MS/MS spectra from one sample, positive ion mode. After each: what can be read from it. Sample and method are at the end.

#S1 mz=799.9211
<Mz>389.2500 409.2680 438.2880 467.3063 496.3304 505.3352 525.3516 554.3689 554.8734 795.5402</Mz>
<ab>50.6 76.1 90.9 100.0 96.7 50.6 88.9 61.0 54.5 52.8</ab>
No confident match or formula. Eluted at 11.3 min.

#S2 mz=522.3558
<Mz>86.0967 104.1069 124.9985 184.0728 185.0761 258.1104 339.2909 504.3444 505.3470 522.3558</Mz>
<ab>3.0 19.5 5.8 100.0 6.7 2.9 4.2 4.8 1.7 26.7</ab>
<assignment>"" "C5H14NO+" "" "C5H15NO4P+" "" "" "" "C26H51NO6P+ (H2O lost)" "" "C26H53NO7P+ precursor"</assignment>
Lipid: LPC 18:1 (C26H52NO7P, [M+H]+). Double-bond position and branching are not determined. Eluted at 7.2 min.

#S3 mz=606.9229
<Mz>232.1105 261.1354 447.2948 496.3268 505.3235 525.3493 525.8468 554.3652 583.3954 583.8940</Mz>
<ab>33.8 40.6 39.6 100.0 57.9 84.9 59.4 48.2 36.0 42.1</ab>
No confident match or formula. Eluted at 11.7 min.

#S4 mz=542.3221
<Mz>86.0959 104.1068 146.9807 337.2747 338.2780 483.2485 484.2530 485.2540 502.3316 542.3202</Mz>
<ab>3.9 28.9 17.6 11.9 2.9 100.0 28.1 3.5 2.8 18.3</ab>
<assignment>"" "C5H14NO+" "C2H5NaO4P+" "C21H37O3+" "" "C23H41NaO7P+ (C3H9N lost)" "" "" "" "C26H50NNaO7P+ precursor"</assignment>
Likely formula C26H50NO7P ([M+Na]+, ion C26H50NNaO7P+). Class: Glycerophospholipids. Eluted at 6.8 min.

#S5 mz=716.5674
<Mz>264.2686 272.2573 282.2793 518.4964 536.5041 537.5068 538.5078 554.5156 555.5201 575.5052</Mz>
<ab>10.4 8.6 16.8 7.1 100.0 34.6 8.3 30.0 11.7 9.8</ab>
<assignment>"C18H34N+" "C16H34NO2+" "C18H36NO+" "" "C34H66NO3+ (C6H12O6 lost)" "" "" "C34H68NO4+ (C6H10O5 lost)" "" "C37H67O4+ (C3H11NO5 lost)"</assignment>
Likely formula C40H77NO9 ([M+H]+, ion C40H78NO9+). Class: Sphingolipids. Eluted at 10.1 min.

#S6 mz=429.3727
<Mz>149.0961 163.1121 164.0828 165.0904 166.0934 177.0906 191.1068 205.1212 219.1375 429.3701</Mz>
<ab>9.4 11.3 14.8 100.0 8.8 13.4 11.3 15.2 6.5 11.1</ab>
<assignment>"C10H13O+" "C11H15O+" "C10H12O2+•" "C10H13O2+" "" "C11H13O2+" "C12H15O2+" "C13H17O2+" "C14H19O2+" "C29H49O2+ precursor"</assignment>
Likely formula C29H48O2 ([M+H]+, ion C29H49O2+). Class: Prenol lipids. Eluted at 10.8 min.
Chance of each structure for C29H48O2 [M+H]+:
- C=C(C)CCCC(C)CCCC(C)CCCC1(C)CCc2c(C)c(O)c(C)c(C)c2O1 0.30
- C=C(C)C(CCC(C)CCCC(C)C)CCC1(C)CCc2c(C)c(O)c(C)c(C)c2O1 0.03
- none of these 0.67

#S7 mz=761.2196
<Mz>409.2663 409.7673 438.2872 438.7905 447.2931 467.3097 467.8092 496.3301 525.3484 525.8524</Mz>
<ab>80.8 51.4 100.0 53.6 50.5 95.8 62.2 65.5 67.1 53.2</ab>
Not annotated. Eluted at 10.3 min.

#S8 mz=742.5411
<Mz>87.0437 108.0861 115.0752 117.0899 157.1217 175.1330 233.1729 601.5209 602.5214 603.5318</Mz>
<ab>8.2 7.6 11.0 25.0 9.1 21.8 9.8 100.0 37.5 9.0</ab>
<assignment>"C4H7O2+" "" "C6H11O2+" "C6H13O2+" "C9H17O2+" "C9H19O3+" "" "C39H69O4+ (C2H8NO4P lost)" "" "C39H71O4+ (C2H6NO4P lost)"</assignment>
Fragments are those of a phosphatidylethanolamine. Mass fits PE 36:3, C41H76NO8P, as [M+H]+. Sum composition; the individual chains are not resolved. Eluted at 9.8 min.

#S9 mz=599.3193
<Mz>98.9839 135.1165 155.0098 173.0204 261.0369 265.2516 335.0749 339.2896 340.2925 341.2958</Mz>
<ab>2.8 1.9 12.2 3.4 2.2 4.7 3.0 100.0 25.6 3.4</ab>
<assignment>"" "" "C3H8O5P+" "" "" "C18H33O+" "" "C21H39O3+" "" ""</assignment>
Likely formula C27H51O12P ([M+H]+, ion C27H52O12P+). Class: Glycerophospholipids. Eluted at 6.9 min.

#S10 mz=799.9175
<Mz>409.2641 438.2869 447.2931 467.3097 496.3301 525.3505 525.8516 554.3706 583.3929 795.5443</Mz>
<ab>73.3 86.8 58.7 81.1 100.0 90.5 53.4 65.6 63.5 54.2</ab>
Unassigned. Eluted at 11.4 min.

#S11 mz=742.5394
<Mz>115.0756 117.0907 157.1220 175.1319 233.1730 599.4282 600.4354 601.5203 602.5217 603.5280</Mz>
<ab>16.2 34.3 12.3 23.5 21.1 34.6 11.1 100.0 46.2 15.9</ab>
<assignment>"C6H11O2+" "C6H13O2+" "C9H17O2+" "C9H19O3+" "" "C33H62NO6P+•" "C33H63NO6P+ (C8H14O2 lost)" "C39H69O4+ (C2H8NO4P lost)" "" ""</assignment>
Fragments are those of a phosphatidylethanolamine. Mass fits PE 36:3, C41H76NO8P, as [M+H]+. Eluted at 9.7 min.

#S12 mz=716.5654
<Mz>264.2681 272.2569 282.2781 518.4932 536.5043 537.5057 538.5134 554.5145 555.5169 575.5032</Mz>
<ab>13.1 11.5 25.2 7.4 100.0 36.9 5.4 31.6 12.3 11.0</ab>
<assignment>"C18H34N+" "C16H34NO2+" "C18H36NO+" "C34H64NO2+ (C6H14O7 lost)" "C34H66NO3+ (C6H12O6 lost)" "" "" "C34H68NO4+ (C6H10O5 lost)" "" "C37H67O4+ (C3H11NO5 lost)"</assignment>
Likely formula C40H77NO9 ([M+H]+, ion C40H78NO9+). Class: Sphingolipids. Eluted at 10.2 min.

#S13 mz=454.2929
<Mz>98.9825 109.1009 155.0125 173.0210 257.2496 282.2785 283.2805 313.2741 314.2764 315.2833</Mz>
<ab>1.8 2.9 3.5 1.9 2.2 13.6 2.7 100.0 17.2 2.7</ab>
<assignment>"" "" "" "" "" "C18H36NO+ (C3H9O6P lost)" "" "C19H37O3+ (C2H8NO4P lost)" "" ""</assignment>
LPE 16:0, C21H44NO7P, [M+H]+; lysophosphatidylethanolamine by its class-specific fragments. Eluted at 7.0 min.

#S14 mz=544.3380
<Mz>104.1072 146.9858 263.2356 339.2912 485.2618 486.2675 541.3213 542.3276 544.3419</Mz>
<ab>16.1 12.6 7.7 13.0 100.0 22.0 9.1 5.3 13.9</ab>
<assignment>"C5H14NO+" "" "C18H31O+" "C24H37N+•" "C23H43NaO7P+ (C3H9N lost)" "" "" "" "C26H52NNaO7P+ precursor"</assignment>
Likely formula C26H52NO7P ([M+Na]+, ion C26H52NNaO7P+). Class: Glycerophospholipids. Eluted at 7.2 min.

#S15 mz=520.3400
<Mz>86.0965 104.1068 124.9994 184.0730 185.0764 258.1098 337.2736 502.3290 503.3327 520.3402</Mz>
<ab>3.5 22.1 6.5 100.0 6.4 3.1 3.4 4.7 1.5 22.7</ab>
<assignment>"" "C5H14NO+" "C2H6O4P+" "C5H15NO4P+" "" "" "" "C26H49NO6P+ (H2O lost)" "" "C26H51NO7P+ precursor"</assignment>
[M+H]+ of LPC 18:2, C26H50NO7P (rule-based lipid annotation). Eluted at 6.8 min.

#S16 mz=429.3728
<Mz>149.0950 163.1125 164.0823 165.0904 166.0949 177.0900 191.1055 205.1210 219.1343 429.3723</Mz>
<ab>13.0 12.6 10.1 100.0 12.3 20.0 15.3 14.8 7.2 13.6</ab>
<assignment>"C10H13O+" "C11H15O+" "C10H12O2+•" "C10H13O2+" "" "C11H13O2+" "C12H15O2+" "C13H17O2+" "" "C29H49O2+ precursor"</assignment>
Ion formula C29H49O2+; adduct and structure open. Class: Prenol lipids. Eluted at 13.2 min.

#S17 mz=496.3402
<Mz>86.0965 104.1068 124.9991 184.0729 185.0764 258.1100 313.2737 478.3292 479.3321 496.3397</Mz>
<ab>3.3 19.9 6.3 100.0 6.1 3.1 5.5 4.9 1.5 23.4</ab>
<assignment>"" "C5H14NO+" "C2H6O4P+" "C5H15NO4P+" "" "" "C19H37O3+ (C5H14NO4P lost)" "C24H49NO6P+ (H2O lost)" "" "C24H51NO7P+ precursor"</assignment>
lysophosphatidylcholine; LPC 16:0; C24H50NO7P; [M+H]+. Eluted at 7.0 min.

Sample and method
Source given for the study: food metagenome
MS platform: maXis
This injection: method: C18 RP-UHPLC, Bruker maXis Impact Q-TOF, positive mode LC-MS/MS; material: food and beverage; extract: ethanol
Study: Global Foodomics dataset 3500
Accession: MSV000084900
